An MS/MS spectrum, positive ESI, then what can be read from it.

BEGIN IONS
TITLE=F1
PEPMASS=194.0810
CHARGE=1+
163.0389 100 C9H7O3+ (loss of CH5N)
135.0439 54 C8H7O2+ (loss of C2H5NO)
194.0809 39 C10H12NO3+ (precursor)
177.0545 25 C10H9O3+ (loss of NH3)
145.0283 20 C9H5O2+ (loss of CH7NO)
176.0711 6 C10H10NO2+ (loss of H2O)
137.0595 4 C8H9O2+ (loss of C2H3NO)
149.0602 4
107.0490 3
117.0331 3
END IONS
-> The ion is C10H12NO3+. It comes off at 86 s.

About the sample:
Source: Homo sapiens
Instrument: Q Exactive
Preparation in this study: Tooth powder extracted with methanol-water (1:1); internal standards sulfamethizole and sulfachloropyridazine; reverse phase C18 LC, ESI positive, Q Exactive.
Material: tooth powder
Method: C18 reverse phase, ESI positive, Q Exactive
Clinical group: no disease reported
Extract: methanol-water (1:1)
Project: phase2 1000 teeth
Tags: Teeth, Stains
MassIVE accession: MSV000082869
